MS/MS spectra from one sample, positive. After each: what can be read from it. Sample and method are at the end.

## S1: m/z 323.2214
133.1012 | 100 (C10H13+ (loss of C9H18O4));
231.1742 | 67 (C16H23O+ (loss of C3H8O3));
147.1168 | 63 (C11H15+ (loss of C8H16O4));
213.1637 | 62 (C16H21+ (loss of C3H10O4));
121.1013 | 56 (C9H13+);
119.0857 | 36 (C9H11+);
91.0547 | 33 (C7H7+);
135.1169 | 33 (C10H15+ (loss of C9H16O4));
93.0703 | 30 (C7H9+);
145.1012 | 27 (C11H13+ (loss of C8H18O4));
131.0856 | 27 (C10H11+ (loss of C9H20O4));
81.0704 | 27 (C6H9+);
105.0702 | 27 (C8H9+);
171.1168 | 26 (C13H15+ (loss of C6H16O4));
203.1792 | 22 (C15H23+ (loss of C4H8O4));
107.0859 | 21 (C8H11+);
79.0548 | 20 (C6H7+);
67.0549 | 20 (C5H7+)
Annotation: Ion formula C19H31O4+; adduct and structure open. It comes off at 520 s.

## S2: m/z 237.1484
113.0237 | 100 (C5H5O3+ (loss of C9H16));
69.0705 | 23 (C5H9+ (loss of C9H12O3));
137.0599 | 12 (C8H9O2+ (loss of C6H12O));
125.1326 | 11 (C9H17+ (loss of C5H4O3));
237.1456 | 11;
95.0860 | 11 (C7H11+ (loss of C7H10O3));
85.0291 | 11 (C4H5O2+ (loss of C10H16O));
177.1277 | 10 (C12H17O+ (loss of C2H4O2));
121.1017 | 9 (C9H13+ (loss of C5H8O3));
83.0861 | 8 (C6H11+ (loss of C8H10O3));
109.0652 | 7 (C7H9O+ (loss of C7H12O2));
57.0704 | 7 (C4H9+ (loss of C10H12O3));
155.0707 | 7 (C8H11O3+ (loss of C6H10));
81.0705 | 7 (C6H9+ (loss of C8H12O3));
159.1172 | 6 (C12H15+ (loss of C2H6O3));
93.0705 | 5 (C7H9+ (loss of C7H12O3));
135.0806 | 5 (C9H11O+ (loss of C5H10O2));
219.1378 | 5 (C14H19O2+ (loss of H2O))
Annotation: Ion formula C14H21O3+; adduct and structure open. It comes off at 520 s.

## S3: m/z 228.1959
95.0860 | 100 (C7H11+ (loss of C6H15NO2));
109.1015 | 55 (C8H13+ (loss of C5H13NO2));
81.0704 | 46 (C6H9+ (loss of C7H17NO2));
83.0861 | 41 (C6H11+ (loss of C7H15NO2));
67.0549 | 35 (C5H7+ (loss of C8H19NO2));
175.1482 | 31 (C13H19+ (loss of 2 H2O + NH3));
55.0549 | 22 (C4H7+ (loss of C9H19NO2));
97.1016 | 22 (C7H13+ (loss of C6H13NO2));
69.0705 | 21 (C5H9+ (loss of C8H17NO2));
133.1012 | 12 (C10H13+ (loss of C3H13NO2));
193.1587 | 11 (C13H21O+ (loss of H2O + NH3));
119.0858 | 10 (C9H11+ (loss of C4H15NO2));
93.0704 | 9 (C7H9+ (loss of C6H17NO2));
123.1171 | 8 (C9H15+ (loss of C4H11NO2));
147.1168 | 7 (C11H15+ (loss of C2H11NO2));
151.1481 | 7 (C11H19+ (loss of C2H7NO2));
111.0808 | 7 (C7H11O+ (loss of C6H15NO));
97.0652 | 7 (C6H9O+ (loss of C7H17NO))
Annotation: Ion formula C13H26NO2+; adduct and structure open. Likely class: Fatty Acyls. It comes off at 522 s.

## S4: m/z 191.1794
135.1169 | 100 (C10H15+ (loss of C4H8));
121.1014 | 32 (C9H13+ (loss of C5H10));
191.1794 | 29 (C14H23+ precursor);
107.0859 | 19 (C8H11+ (loss of C6H12));
83.0861 | 19 (C6H11+ (loss of C8H12));
149.1325 | 12 (C11H17+ (loss of C3H6));
69.0705 | 9 (C5H9+ (loss of C9H14));
93.0704 | 7 (C7H9+ (loss of C7H14));
119.0858 | 7 (C9H11+ (loss of C5H12));
109.1015 | 6 (C8H13+ (loss of C6H10));
95.0859 | 5 (C7H11+ (loss of C7H12));
57.0705 | 4 (C4H9+ (loss of C10H14));
55.0549 | 4 (C4H7+ (loss of C10H16));
167.9770 | 3;
97.1015 | 3
Annotation: Ion formula C14H23+; adduct and structure open. It comes off at 526 s.

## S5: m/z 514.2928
184.0734 | 100 (C5H15NO4P+);
104.1073 | 81 (C5H14NO+);
74.0970 | 32 (C4H12N+);
86.0969 | 30 (C5H12N+);
124.9998 | 14 (C2H6O4P+);
60.0815 | 10 (C3H10N+);
496.2793 | 4;
59.0499 | 3
Annotation: Lipid: LPC 18:5 (C26H44NO7P, [M+H]+). It comes off at 527 s.

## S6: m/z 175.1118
175.1119 | 100 (C12H15O+ precursor);
119.0857 | 22 (C9H11+ (loss of C3H4O));
157.1009 | 19 (C12H13+ (loss of H2O));
133.1013 | 18 (C10H13+ (loss of C2H2O));
105.0703 | 15 (C8H9+ (loss of C4H6O));
147.0804 | 11 (C10H11O+ (loss of C2H4));
147.1163 | 10 (C11H15+ (loss of CO));
91.0546 | 8 (C7H7+ (loss of C5H8O));
129.0701 | 7 (C10H9+ (loss of C2H6O));
142.0780 | 5 (C11H10+•);
151.9406 | 5;
133.0650 | 5 (C9H9O+ (loss of C3H6));
160.0882 | 5 (C11H12O+•);
98.9845 | 5;
131.0860 | 3 (C10H11+ (loss of C2H4O));
93.0701 | 3 (C7H9+ (loss of C5H6O));
133.9299 | 3;
146.0720 | 3 (C10H10O+•)
Annotation: Ion formula C12H15O+; adduct and structure open. It comes off at 527 s.

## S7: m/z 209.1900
209.1899 | 100 (C14H25O+ precursor);
153.1274 | 39 (C10H17O+ (loss of C4H8));
95.0860 | 31 (C7H11+ (loss of C7H14O));
135.1169 | 29 (C10H15+ (loss of C4H10O));
125.0962 | 27 (C8H13O+ (loss of C6H12));
85.1017 | 24 (C6H13+ (loss of C8H12O));
57.0706 | 21 (C4H9+ (loss of C10H16O));
83.0861 | 19 (C6H11+ (loss of C8H14O));
109.1014 | 18 (C8H13+ (loss of C6H12O));
107.0858 | 17 (C8H11+ (loss of C6H14O));
167.1431 | 14 (C11H19O+ (loss of C3H6));
121.1013 | 11 (C9H13+ (loss of C5H12O));
111.0806 | 10 (C7H11O+ (loss of C7H14));
69.0705 | 8 (C5H9+ (loss of C9H16O));
93.0704 | 8 (C7H9+ (loss of C7H16O));
59.0498 | 7 (C3H7O+ (loss of C11H18));
97.0653 | 6 (C6H9O+ (loss of C8H16));
83.0498 | 6 (C5H7O+ (loss of C9H18))
Annotation: Ion formula C14H25O+; adduct and structure open. It comes off at 528 s.
Structure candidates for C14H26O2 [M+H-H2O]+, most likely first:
  2,4,7,9-Tetramethyl-5-decyne-4,7-diol, CC(C)CC(C)(O)C#CC(C)(O)CC(C)C 0.30
  other 0.70

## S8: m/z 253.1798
197.1171 | 100 (C11H17O3+ (loss of C4H8));
57.0705 | 79 (C4H9+ (loss of C11H16O3));
98.9846 | 50;
161.0961 | 22;
179.1069 | 20 (C11H15O2+ (loss of C4H10O));
211.1119 | 20;
95.0859 | 20 (C7H11+ (loss of C8H14O3));
95.0496 | 19 (C6H7O+ (loss of C9H18O2));
105.0701 | 19 (C8H9+ (loss of C7H16O3));
81.0705 | 18 (C6H9+ (loss of C9H16O3));
119.0857 | 18 (C9H11+ (loss of C6H14O3));
147.0807 | 16;
107.0860 | 15 (C8H11+ (loss of C7H14O3));
133.1012 | 15 (C10H13+ (loss of C5H12O3));
109.1014 | 15 (C8H13+ (loss of C7H12O3));
183.1167 | 13 (C14H15+ (loss of CH10O3));
113.0599 | 13 (C6H9O2+ (loss of C9H16O));
218.9176 | 13
Annotation: Likely formula C15H24O3 ([M+H]+, ion C15H25O3+). It comes off at 531 s.

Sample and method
Source given for the study: environmental samples
Mass spectrometer: Q Exactive HF
Preparation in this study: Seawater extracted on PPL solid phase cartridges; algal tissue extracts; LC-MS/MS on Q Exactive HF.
Sample metadata: material: seawater dissolved organic matter; setting: kelp forest site 1; water position: Benthos; extract: PPL solid phase extraction
Data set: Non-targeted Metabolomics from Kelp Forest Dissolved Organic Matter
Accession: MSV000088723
